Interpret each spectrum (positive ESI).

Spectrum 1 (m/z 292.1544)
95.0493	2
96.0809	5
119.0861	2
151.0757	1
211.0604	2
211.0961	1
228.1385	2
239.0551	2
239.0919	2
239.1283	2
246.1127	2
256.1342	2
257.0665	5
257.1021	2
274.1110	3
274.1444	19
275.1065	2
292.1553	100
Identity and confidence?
Ion C16H22NO4+, likely [M+H]+ of C16H21NO4; structure open. RT = 2.2 min.
Ranked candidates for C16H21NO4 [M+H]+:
- O=C1CC2CC3C(=O)C4(O)N5CCCC13C4(C2)C(O)CC5 10%
- none of these 90%
Annotated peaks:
- 95.0493 C6H7O+
- 96.0809 C6H10N+
- 119.0861 C9H11+
- 151.0757 C9H11O2+
- 211.0961 C11H15O4+
- 228.1385 C15H18NO+
- 239.1283 C13H19O4+
- 246.1127 C14H16NO3+
- 256.1342 C16H18NO2+
- 274.1444 C16H20NO3+
- 292.1553 precursor

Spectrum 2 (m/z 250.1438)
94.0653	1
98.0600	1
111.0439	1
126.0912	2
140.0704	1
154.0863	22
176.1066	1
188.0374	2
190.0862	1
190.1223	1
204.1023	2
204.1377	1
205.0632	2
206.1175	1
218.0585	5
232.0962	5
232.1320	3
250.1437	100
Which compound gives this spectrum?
Ion formula C14H20NO3+; adduct and structure open. RT = 2.1 min.
Annotated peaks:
- 94.0653 C6H8N+
- 98.0600 C5H8NO+
- 111.0439 C6H7O2+
- 126.0912 C7H12NO+
- 154.0863 C8H12NO2+
- 176.1066 C11H14NO+
- 190.0862 C11H12NO2+
- 190.1223 C12H16NO+
- 204.1023 C12H14NO2+
- 204.1377 C13H18NO+
- 206.1175 C12H16NO2+
- 250.1437 precursor

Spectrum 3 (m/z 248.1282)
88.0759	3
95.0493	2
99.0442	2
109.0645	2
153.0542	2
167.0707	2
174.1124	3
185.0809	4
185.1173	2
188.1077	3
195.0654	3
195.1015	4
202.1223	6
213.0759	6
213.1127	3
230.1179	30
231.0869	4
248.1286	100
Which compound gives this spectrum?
Ion formula C14H18NO3+; adduct and structure open. RT = 3.2 min.
Annotated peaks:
- 88.0759 C4H10NO+
- 95.0493 C6H7O+
- 99.0442 C5H7O2+
- 109.0645 C7H9O+
- 153.0542 C8H9O3+
- 167.0707 C9H11O3+
- 188.1077 C12H14NO+
- 195.1015 C11H15O3+
- 202.1223 C13H16NO+
- 230.1179 C14H16NO2+
- 248.1286 precursor

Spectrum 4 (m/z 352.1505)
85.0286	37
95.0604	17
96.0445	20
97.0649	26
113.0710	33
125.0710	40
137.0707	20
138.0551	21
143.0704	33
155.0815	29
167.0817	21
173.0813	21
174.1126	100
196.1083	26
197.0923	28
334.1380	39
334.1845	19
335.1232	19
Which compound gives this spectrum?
Ion formula C16H22N3O6+; adduct and structure open. RT = 2.4 min.
Annotated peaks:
- 85.0286 C4H5O2+
- 95.0604 C5H7N2+
- 96.0445 C5H6NO+
- 97.0649 C6H9O+
- 113.0710 C5H9N2O+
- 125.0710 C6H9N2O+
- 137.0707 C7H9N2O+
- 138.0551 C7H8NO2+
- 143.0704 C7H11O3+
- 155.0815 C7H11N2O2+
- 167.0817 C8H11N2O2+
- 173.0813 C8H13O4+
- 174.1126 C8H16NO3+
- 196.1083 C9H14N3O2+
- 197.0923 C9H13N2O3+
- 335.1232 C16H19N2O6+

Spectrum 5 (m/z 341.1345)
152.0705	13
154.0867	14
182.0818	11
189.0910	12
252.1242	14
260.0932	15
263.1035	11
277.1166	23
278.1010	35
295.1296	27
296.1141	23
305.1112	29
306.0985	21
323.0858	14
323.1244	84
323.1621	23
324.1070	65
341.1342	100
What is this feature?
Ion formula C15H21N2O7+; adduct and structure open. RT = 2.3 min.
Annotated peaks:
- 152.0705 C8H10NO2+
- 154.0867 C8H12NO2+
- 182.0818 C9H12NO3+
- 189.0910 C12H13O2+
- 252.1242 C13H18NO4+
- 263.1035 C13H15N2O4+
- 295.1296 C14H19N2O5+
- 323.1244 C15H19N2O6+
- 341.1342 precursor

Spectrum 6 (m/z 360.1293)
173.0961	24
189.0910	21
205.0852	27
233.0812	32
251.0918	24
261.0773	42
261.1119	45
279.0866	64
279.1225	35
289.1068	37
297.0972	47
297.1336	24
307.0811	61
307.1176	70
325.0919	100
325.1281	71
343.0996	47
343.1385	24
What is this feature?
Ion C15H22NO9+, likely [M+NH4]+ of C15H18O9; structure open. RT = 2.8 min.
Annotated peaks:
- 173.0961 C12H13O+
- 189.0910 C12H13O2+
- 205.0852 C12H13O3+
- 233.0812 C13H13O4+
- 251.0918 C13H15O5+
- 279.0866 C14H15O6+
- 297.0972 C14H17O7+
- 307.0811 C15H15O7+
- 325.0919 C15H17O8+

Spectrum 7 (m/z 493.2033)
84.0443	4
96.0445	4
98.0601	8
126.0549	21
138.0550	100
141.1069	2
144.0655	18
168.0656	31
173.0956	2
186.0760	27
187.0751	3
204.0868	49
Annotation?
Ion formula C20H33N2O12+; adduct and structure open. Class: Organooxygen compounds. RT = 2.6 min.
Annotated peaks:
- 96.0445 C5H6NO+
- 98.0601 C5H8NO+
- 126.0549 C6H8NO2+
- 138.0550 C7H8NO2+
- 144.0655 C6H10NO3+
- 168.0656 C8H10NO3+
- 186.0760 C8H12NO4+
- 204.0868 C8H14NO5+

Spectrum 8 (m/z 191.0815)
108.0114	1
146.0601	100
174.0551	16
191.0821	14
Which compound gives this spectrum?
Ion formula C10H11N2O2+; adduct and structure open. RT = 2.8 min.
Ranked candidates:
- Quinoline-3-carboxylic acid, O=C(O)c1cnc2ccccc2c1 as [M+NH4]+ 26%
- 6-hydroxy-1H-indole-3-acetamide, NC(=O)Cc1c[nH]c2cc(O)ccc12 as [M+H]+ 5%
- none of these 69%
Annotated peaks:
- 146.0601 C9H8NO+
- 174.0551 C10H8NO2+
- 191.0821 precursor

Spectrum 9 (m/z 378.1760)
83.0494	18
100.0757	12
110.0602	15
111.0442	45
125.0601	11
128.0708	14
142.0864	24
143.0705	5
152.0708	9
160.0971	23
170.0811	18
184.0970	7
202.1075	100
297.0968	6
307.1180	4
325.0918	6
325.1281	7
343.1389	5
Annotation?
Tentative composition C16H28NO9+. RT = 3.7 min.
Annotated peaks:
- 83.0494 C5H7O+
- 100.0757 C5H10NO+
- 110.0602 C6H8NO+
- 111.0442 C6H7O2+
- 125.0601 C7H9O2+
- 128.0708 C6H10NO2+
- 142.0864 C7H12NO2+
- 143.0705 C7H11O3+
- 152.0708 C8H10NO2+
- 160.0971 C7H14NO3+
- 170.0811 C8H12NO3+
- 184.0970 C9H14NO3+
- 202.1075 C9H16NO4+
- 297.0968 C14H17O7+
- 307.1180 C16H19O6+
- 325.1281 C16H21O7+
- 343.1389 C16H23O8+

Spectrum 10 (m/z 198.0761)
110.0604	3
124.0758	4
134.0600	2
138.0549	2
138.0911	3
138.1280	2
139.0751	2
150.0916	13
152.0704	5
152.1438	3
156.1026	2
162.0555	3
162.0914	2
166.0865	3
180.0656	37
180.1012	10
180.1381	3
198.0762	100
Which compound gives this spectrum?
Ion formula C9H12NO4+; adduct and structure open. RT = 2.5 min.
Annotated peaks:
- 110.0604 C6H8NO+
- 124.0758 C7H10NO+
- 134.0600 C8H8NO+
- 138.0549 C7H8NO2+
- 139.0751 C8H11O2+
- 152.0704 C8H10NO2+
- 162.0555 C9H8NO2+
- 180.0656 C9H10NO3+
- 198.0762 precursor

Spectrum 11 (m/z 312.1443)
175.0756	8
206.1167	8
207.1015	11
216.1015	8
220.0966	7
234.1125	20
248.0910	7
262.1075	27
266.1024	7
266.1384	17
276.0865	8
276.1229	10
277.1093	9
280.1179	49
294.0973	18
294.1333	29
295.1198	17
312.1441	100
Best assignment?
Ion C15H22NO6+, likely [M+H]+ of C15H21NO6; structure open. RT = 3.7 min.
Annotated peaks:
- 175.0756 C11H11O2+
- 207.1015 C12H15O3+
- 216.1015 C13H14NO2+
- 220.0966 C12H14NO3+
- 234.1125 C13H16NO3+
- 248.0910 C13H14NO4+
- 262.1075 C14H16NO4+
- 266.1024 C13H16NO5+
- 266.1384 C14H20NO4+
- 276.1229 C15H18NO4+
- 280.1179 C14H18NO5+
- 294.1333 C15H20NO5+
- 312.1441 precursor

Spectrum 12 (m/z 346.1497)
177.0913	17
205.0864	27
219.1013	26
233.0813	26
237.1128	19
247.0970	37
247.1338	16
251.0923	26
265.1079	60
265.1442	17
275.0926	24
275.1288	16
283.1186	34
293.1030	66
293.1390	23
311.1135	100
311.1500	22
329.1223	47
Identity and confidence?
Ion C15H24NO8+, likely [M+NH4]+ of C15H20O8; structure open. RT = 3.8 min.
Annotated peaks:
- 177.0913 C11H13O2+
- 205.0864 C12H13O3+
- 219.1013 C13H15O3+
- 233.0813 C13H13O4+
- 237.1128 C13H17O4+
- 247.0970 C14H15O4+
- 251.0923 C13H15O5+
- 265.1079 C14H17O5+
- 275.0926 C15H15O5+
- 283.1186 C14H19O6+
- 293.1030 C15H17O6+
- 311.1135 C15H19O7+

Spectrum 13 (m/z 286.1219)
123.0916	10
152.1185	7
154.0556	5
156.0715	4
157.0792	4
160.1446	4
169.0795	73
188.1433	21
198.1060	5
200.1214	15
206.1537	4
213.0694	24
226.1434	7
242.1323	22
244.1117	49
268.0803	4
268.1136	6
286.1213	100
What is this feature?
Ion C12H20N3O3S+, likely [M+H]+ of C12H19N3O3S; structure open. RT = 1.6 min.
Ranked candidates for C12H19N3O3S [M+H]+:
- CSc1c(CC(C(=O)[O-])N(C)C(C)=O)[n+](C)cn1C (in silico) 20%
- none of these 80%
Annotated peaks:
- 123.0916 C7H11N2+
- 152.1185 C8H14N3+
- 157.0792 C7H13N2S+
- 169.0795 C8H13N2S+
- 198.1060 C9H16N3S+
- 200.1214 C9H18N3S+
- 213.0694 C9H13N2O2S+
- 226.1434 C12H20NO3+
- 242.1323 C11H20N3OS+
- 244.1117 C10H18N3O2S+
- 286.1213 precursor

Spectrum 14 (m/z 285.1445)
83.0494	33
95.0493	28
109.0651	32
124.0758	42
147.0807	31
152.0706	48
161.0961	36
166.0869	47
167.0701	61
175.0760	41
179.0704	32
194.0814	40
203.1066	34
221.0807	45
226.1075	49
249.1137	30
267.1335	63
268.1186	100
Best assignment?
Ion formula C13H21N2O5+; adduct and structure open. RT = 2.9 min.
Annotated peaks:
- 83.0494 C5H7O+
- 95.0493 C6H7O+
- 109.0651 C7H9O+
- 124.0758 C7H10NO+
- 147.0807 C10H11O+
- 152.0706 C8H10NO2+
- 161.0961 C11H13O+
- 166.0869 C9H12NO2+
- 167.0701 C9H11O3+
- 175.0760 C11H11O2+
- 179.0704 C10H11O3+
- 194.0814 C10H12NO3+
- 221.0807 C12H13O4+
- 226.1075 C11H16NO4+
- 267.1335 C13H19N2O4+
- 268.1186 C13H18NO5+

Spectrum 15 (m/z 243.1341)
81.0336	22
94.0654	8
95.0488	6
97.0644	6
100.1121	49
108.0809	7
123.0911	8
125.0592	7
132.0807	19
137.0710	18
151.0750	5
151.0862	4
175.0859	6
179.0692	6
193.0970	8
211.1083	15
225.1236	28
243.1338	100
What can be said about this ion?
Ion C11H19N2O4+, likely [M+H]+ of C11H18N2O4; structure open. RT = 2.2 min.
Annotated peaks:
- 81.0336 C5H5O+
- 94.0654 C6H8N+
- 95.0488 C6H7O+
- 97.0644 C6H9O+
- 100.1121 C6H14N+
- 108.0809 C7H10N+
- 123.0911 C7H11N2+
- 125.0592 C7H9O2+
- 132.0807 C9H10N+
- 137.0710 C7H9N2O+
- 151.0750 C9H11O2+
- 151.0862 C8H11N2O+
- 175.0859 C10H11N2O+
- 193.0970 C10H13N2O2+
- 211.1083 C10H15N2O3+
- 225.1236 C11H17N2O3+
- 243.1338 precursor

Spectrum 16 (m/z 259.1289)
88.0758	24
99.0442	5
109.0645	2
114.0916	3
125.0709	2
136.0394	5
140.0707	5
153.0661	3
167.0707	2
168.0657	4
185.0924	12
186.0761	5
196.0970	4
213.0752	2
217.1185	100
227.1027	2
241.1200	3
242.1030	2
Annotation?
Ion C11H19N2O5+, likely [M+H]+ of C11H18N2O5; structure open. RT = 2.9 min.
Annotated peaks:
- 88.0758 C4H10NO+
- 99.0442 C5H7O2+
- 136.0394 C7H6NO2+
- 140.0707 C7H10NO2+
- 168.0657 C8H10NO3+
- 185.0924 C8H13N2O3+
- 186.0761 C8H12NO4+
- 217.1185 C9H17N2O4+

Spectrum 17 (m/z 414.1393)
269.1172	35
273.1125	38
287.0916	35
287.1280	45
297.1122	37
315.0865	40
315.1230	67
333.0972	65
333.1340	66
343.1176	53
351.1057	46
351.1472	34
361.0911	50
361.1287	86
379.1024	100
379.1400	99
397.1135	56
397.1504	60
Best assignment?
Ion C18H24NO10+, likely [M+NH4]+ of C18H20O10; structure open. RT = 3.6 min.
Annotated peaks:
- 269.1172 C17H17O3+
- 273.1125 C16H17O4+
- 287.0916 C16H15O5+
- 287.1280 C17H19O4+
- 315.0865 C17H15O6+
- 333.0972 C17H17O7+
- 361.0911 C18H17O8+
- 379.1024 C18H19O9+
- 397.1135 C18H21O10+

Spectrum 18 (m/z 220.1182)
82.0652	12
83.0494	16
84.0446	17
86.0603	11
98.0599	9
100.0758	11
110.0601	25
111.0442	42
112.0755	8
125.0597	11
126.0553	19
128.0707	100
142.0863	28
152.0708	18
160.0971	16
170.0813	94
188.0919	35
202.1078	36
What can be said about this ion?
Ion C9H18NO5+, likely [M+H]+ of C9H17NO5; structure open. Class: Organooxygen compounds. RT = 1.0 min.
Annotated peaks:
- 82.0652 C5H8N+
- 83.0494 C5H7O+
- 84.0446 C4H6NO+
- 86.0603 C4H8NO+
- 98.0599 C5H8NO+
- 100.0758 C5H10NO+
- 110.0601 C6H8NO+
- 111.0442 C6H7O2+
- 112.0755 C6H10NO+
- 125.0597 C7H9O2+
- 126.0553 C6H8NO2+
- 128.0707 C6H10NO2+
- 142.0863 C7H12NO2+
- 152.0708 C8H10NO2+
- 160.0971 C7H14NO3+
- 170.0813 C8H12NO3+
- 188.0919 C8H14NO4+
- 202.1078 C9H16NO4+

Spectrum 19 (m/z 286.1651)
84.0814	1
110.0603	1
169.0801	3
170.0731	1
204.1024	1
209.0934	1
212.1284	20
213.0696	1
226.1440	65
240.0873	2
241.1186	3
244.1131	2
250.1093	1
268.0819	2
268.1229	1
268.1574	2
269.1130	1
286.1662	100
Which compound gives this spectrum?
Ion formula C14H24NO5+; adduct and structure open. RT = 1.4 min.
Annotated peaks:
- 212.1284 C11H18NO3+
- 226.1440 C12H20NO3+
- 286.1662 precursor

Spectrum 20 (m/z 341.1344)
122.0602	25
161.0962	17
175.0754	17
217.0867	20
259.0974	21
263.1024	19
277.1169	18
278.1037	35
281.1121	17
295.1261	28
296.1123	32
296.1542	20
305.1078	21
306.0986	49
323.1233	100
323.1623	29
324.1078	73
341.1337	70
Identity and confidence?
Ion formula C15H21N2O7+; adduct and structure open. RT = 2.8 min.
Annotated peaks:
- 122.0602 C7H8NO+
- 161.0962 C11H13O+
- 175.0754 C11H11O2+
- 217.0867 C13H13O3+
- 263.1024 C13H15N2O4+
- 296.1123 C14H18NO6+
- 323.1233 C15H19N2O6+
- 324.1078 C15H18NO7+
- 341.1337 precursor

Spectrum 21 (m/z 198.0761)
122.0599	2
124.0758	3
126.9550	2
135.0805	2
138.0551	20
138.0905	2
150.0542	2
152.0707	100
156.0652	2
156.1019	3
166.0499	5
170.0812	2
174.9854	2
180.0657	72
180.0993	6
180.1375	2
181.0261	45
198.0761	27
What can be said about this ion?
Ion formula C9H12NO4+; adduct and structure open. RT = 1.0 min.
Annotated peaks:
- 138.0551 C7H8NO2+
- 152.0707 C8H10NO2+
- 166.0499 C8H8NO3+
- 180.0657 C9H10NO3+
- 198.0761 precursor

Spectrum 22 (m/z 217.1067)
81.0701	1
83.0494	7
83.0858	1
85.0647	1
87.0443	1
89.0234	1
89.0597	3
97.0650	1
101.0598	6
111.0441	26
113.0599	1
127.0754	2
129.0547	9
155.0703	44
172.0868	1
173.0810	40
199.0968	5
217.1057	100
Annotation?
No annotation. RT = 1.9 min

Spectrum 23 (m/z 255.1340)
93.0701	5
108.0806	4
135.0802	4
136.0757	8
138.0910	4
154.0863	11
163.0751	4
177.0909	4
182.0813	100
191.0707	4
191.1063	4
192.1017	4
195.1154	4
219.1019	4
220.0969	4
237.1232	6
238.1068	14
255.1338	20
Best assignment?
Ion formula C12H19N2O4+; adduct and structure open. RT = 3.0 min.
Annotated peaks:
- 93.0701 C7H9+
- 136.0757 C8H10NO+
- 154.0863 C8H12NO2+
- 177.0909 C11H13O2+
- 182.0813 C9H12NO3+
- 191.0707 C11H11O3+
- 220.0969 C12H14NO3+
- 237.1232 C12H17N2O3+
- 238.1068 C12H16NO4+
- 255.1338 precursor

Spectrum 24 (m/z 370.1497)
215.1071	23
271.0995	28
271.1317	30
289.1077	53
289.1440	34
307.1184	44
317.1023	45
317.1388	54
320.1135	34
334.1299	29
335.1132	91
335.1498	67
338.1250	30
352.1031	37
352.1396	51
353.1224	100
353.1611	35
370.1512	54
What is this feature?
Ion formula C17H24NO8+; adduct and structure open. RT = 3.7 min.
Annotated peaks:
- 215.1071 C14H15O2+
- 289.1077 C16H17O5+
- 307.1184 C16H19O6+
- 317.1023 C17H17O6+
- 320.1135 C16H18NO6+
- 335.1132 C17H19O7+
- 352.1396 C17H22NO7+
- 353.1224 C17H21O8+
- 370.1512 precursor

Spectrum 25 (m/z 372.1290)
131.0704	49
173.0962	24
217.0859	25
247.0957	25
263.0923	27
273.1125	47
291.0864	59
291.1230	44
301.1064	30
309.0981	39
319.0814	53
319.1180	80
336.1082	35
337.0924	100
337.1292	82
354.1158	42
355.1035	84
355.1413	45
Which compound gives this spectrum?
Ion formula C16H22NO9+; adduct and structure open. RT = 2.8 min.
Annotated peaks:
- 131.0704 C6H11O3+
- 173.0962 C12H13O+
- 217.0859 C13H13O3+
- 247.0957 C14H15O4+
- 263.0923 C14H15O5+
- 291.0864 C15H15O6+
- 319.0814 C16H15O7+
- 336.1082 C16H18NO7+
- 337.0924 C16H17O8+
- 355.1035 C16H19O9+

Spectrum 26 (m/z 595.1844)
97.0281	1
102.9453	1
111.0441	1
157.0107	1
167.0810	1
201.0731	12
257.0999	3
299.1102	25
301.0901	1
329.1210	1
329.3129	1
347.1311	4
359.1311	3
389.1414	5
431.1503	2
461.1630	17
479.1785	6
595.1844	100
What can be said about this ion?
Ion C22H36NaO17+, likely [M+Na]+ of C22H36O17; structure open. Class: Organooxygen compounds. RT = 2.5 min.
Annotated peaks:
- 97.0281 C5H5O2+
- 111.0441 C6H7O2+
- 157.0107 C4H6NaO5+
- 201.0731 C7H14NaO5+
- 257.0999 C10H18NaO6+
- 299.1102 C12H20NaO7+
- 301.0901 C11H18NaO8+
- 329.1210 C13H22NaO8+
- 347.1311 C13H24NaO9+
- 359.1311 C14H24NaO9+
- 389.1414 C15H26NaO10+
- 461.1630 C18H30NaO12+
- 595.1844 precursor

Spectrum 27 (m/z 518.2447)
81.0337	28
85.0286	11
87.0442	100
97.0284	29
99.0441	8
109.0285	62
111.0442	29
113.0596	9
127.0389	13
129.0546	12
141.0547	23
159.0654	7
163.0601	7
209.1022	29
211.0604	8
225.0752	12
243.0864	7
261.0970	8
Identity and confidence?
Ion C20H40NO14+, likely [M+NH4]+ of C20H36O14; structure open. Class: Organooxygen compounds. RT = 1.0 min.
Annotated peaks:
- 81.0337 C5H5O+
- 85.0286 C4H5O2+
- 87.0442 C4H7O2+
- 97.0284 C5H5O2+
- 99.0441 C5H7O2+
- 109.0285 C6H5O2+
- 111.0442 C6H7O2+
- 113.0596 C6H9O2+
- 127.0389 C6H7O3+
- 129.0546 C6H9O3+
- 141.0547 C7H9O3+
- 159.0654 C7H11O4+
- 163.0601 C6H11O5+
- 209.1022 C8H17O6+
- 211.0604 C10H11O5+
- 225.0752 C11H13O5+
- 243.0864 C11H15O6+
- 261.0970 C11H17O7+

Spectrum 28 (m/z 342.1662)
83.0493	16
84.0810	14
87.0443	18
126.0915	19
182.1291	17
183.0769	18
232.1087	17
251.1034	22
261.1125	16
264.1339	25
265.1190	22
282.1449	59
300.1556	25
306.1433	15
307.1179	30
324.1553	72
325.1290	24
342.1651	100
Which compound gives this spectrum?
Ion C15H24N3O6+, likely [M+H]+ of C15H23N3O6; structure open. Class: Carboxylic acids and derivatives. RT = 4.1 min.
Annotated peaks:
- 83.0493 C5H7O+
- 84.0810 C5H10N+
- 87.0443 C4H7O2+
- 126.0915 C7H12NO+
- 182.1291 C9H16N3O+
- 183.0769 C8H11N2O3+
- 232.1087 C12H14N3O2+
- 251.1034 C12H15N2O4+
- 264.1339 C13H18N3O3+
- 265.1190 C13H17N2O4+
- 282.1449 C13H20N3O4+
- 300.1556 C13H22N3O5+
- 324.1553 C15H22N3O5+
- 342.1651 precursor

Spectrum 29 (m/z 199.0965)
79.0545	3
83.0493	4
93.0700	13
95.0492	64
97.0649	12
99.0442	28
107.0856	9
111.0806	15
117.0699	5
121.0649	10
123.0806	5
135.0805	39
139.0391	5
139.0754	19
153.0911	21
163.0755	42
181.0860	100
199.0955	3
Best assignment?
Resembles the [M+H]+ spectrum of Loliolide (CC1(C)CC(O)CC2(C)OC(=O)C=C12, m/z 197.1172); the precursor differs by +O -CH2. Likely C10H14O4, observed as [M+H]+. The link is tentative. RT = 3.9 min.
Annotated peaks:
- 79.0545 C6H7+
- 83.0493 C5H7O+
- 93.0700 C7H9+
- 95.0492 C6H7O+
- 97.0649 C6H9O+
- 99.0442 C5H7O2+
- 107.0856 C8H11+
- 111.0806 C7H11O+
- 121.0649 C8H9O+
- 123.0806 C8H11O+
- 135.0805 C9H11O+
- 139.0391 C7H7O3+
- 139.0754 C8H11O2+
- 153.0911 C9H13O2+
- 163.0755 C10H11O2+
- 181.0860 C10H13O3+
- 199.0955 precursor

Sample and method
Source given for the study: environmental samples
MS platform: Q Exactive
Sample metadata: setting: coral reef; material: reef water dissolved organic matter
Dataset: Moorea2021 Diel PearlJam Recharge
Keywords: Coral reefs, DOM
